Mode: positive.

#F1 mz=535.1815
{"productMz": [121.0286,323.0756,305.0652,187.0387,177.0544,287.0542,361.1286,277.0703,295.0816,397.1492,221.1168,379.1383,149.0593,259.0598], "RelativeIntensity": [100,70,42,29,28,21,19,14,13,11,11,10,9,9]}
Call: Ion formula C26H31O12+; adduct and structure open. (p = 0.95). RT 7.2 min.
Fragment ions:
  121.0286 = C7H5O2+
  149.0593 = C9H9O2+
  177.0544 = C10H9O3+
  187.0387 = C11H7O3+
  221.1168 = C13H17O3+
  259.0598 = C14H11O5+
  277.0703 = C14H13O6+
  287.0542 = C15H11O6+
  295.0816 = C14H15O7+
  305.0652 = C15H13O7+
  323.0756 = C15H15O8+
  361.1286 = C19H21O7+
  379.1383 = C19H23O8+
  397.1492 = C19H25O9+

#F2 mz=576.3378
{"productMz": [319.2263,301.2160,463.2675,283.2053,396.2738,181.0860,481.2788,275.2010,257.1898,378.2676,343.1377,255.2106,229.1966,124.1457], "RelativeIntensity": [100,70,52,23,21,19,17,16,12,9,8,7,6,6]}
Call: Ion formula C28H50NO11+; adduct and structure open. (p = 0.97). RT 7.3 min.
Fragment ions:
  181.0860 = C10H13O3+
  255.2106 = C19H27+
  257.1898 = C18H25O+
  275.2010 = C18H27O2+
  283.2053 = C20H27O+
  301.2160 = C20H29O2+
  319.2263 = C20H31O3+
  343.1377 = C16H23O8+
  396.2738 = C22H38NO5+
  463.2675 = C26H39O7+
  481.2788 = C26H41O8+ loss of C2H9NO3

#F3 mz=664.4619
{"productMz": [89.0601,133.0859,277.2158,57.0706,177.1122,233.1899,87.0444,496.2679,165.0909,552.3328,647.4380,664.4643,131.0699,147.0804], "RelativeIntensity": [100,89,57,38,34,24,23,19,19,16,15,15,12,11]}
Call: Ion C34H66NO11+, likely [M+NH4]+ of C34H62O11; structure open. (p = 0.98). RT 8.2 min.
Structure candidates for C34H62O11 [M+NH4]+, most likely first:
  Oxtoxynol-10, CC(C)(C)CC(C)(C)c1ccc(OCCOCCOCCOCCOCCOCCOCCOCCOCCOCCO)cc1 0.48
  CCCCCCCCc1ccc(OCCOCCOCCOCCOCCOCCOCCOCCOCCOCCO)cc1 0.10
  none of these 0.42
Fragment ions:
  57.0706 = C4H9+
  87.0444 = C4H7O2+
  89.0601 = C4H9O2+
  131.0699 = C6H11O3+
  133.0859 = C6H13O3+
  147.0804 = C10H11O+
  165.0909 = C10H13O2+
  177.1122 = C8H17O4+
  233.1899 = C16H25O+
  277.2158 = C18H29O2+
  647.4380 = C34H63O11+ loss of NH3
  664.4643 = C34H66NO11+ precursor

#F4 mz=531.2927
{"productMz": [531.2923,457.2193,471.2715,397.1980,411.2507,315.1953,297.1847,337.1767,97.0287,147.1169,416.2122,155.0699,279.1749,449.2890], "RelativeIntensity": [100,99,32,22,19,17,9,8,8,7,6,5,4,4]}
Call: Ion C28H44NaO8+, likely [M+Na]+ of C28H44O8; structure open. (p = 0.97). RT 8.2 min.
Fragment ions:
  97.0287 = C5H5O2+
  147.1169 = C11H15+
  155.0699 = C8H11O3+
  279.1749 = C20H23O+
  297.1847 = C20H25O2+
  315.1953 = C20H27O3+
  337.1767 = C20H26NaO3+
  397.1980 = C22H30NaO5+
  411.2507 = C24H36NaO4+
  457.2193 = C24H34NaO7+ loss of C4H10O
  471.2715 = C26H40NaO6+ loss of C2H4O2
  531.2923 = C28H44NaO8+ precursor

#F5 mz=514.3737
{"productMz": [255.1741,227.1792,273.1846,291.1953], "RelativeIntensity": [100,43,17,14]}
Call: Ion formula C28H52NO7+; adduct and structure open. Another ion of the same compound would help confirm this. (p = 0.97). RT 8.3 min.
Fragment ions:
  227.1792 = C17H23+
  255.1741 = C18H23O+
  273.1846 = C18H25O2+

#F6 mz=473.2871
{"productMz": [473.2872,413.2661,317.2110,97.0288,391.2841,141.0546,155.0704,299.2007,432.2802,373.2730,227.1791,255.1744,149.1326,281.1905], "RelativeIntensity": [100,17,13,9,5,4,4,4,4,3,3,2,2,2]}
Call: Ion C26H42NaO6+, likely [M+Na]+ of C26H42O6; structure open. Likely class: Prenol lipids. (p = 0.99). RT 8.4 min.
Fragment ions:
  97.0288 = C5H5O2+
  141.0546 = C7H9O3+
  149.1326 = C11H17+
  155.0704 = C8H11O3+
  227.1791 = C17H23+
  255.1744 = C18H23O+
  299.2007 = C20H27O2+
  317.2110 = C20H29O3+
  413.2661 = C24H38NaO4+ loss of C2H4O2
  473.2872 = C26H42NaO6+ precursor

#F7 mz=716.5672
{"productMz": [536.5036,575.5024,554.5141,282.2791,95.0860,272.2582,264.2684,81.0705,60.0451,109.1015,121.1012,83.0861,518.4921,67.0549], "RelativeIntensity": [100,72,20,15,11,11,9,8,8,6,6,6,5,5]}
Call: Ion formula C40H78NO9+; adduct and structure open. Likely class: Sphingolipids. (p = 0.99). RT 8.4 min.
Fragment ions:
  60.0451 = C2H6NO+
  67.0549 = C5H7+
  81.0705 = C6H9+
  83.0861 = C6H11+
  95.0860 = C7H11+
  109.1015 = C8H13+
  121.1012 = C9H13+
  264.2684 = C18H34N+
  272.2582 = C16H34NO2+
  282.2791 = C18H36NO+
  518.4921 = C34H64NO2+
  536.5036 = C34H66NO3+
  554.5141 = C34H68NO4+
  575.5024 = C37H67O4+

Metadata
Species: Vitex agnus-castus
Acquired on: Orbitrap Fusion
Study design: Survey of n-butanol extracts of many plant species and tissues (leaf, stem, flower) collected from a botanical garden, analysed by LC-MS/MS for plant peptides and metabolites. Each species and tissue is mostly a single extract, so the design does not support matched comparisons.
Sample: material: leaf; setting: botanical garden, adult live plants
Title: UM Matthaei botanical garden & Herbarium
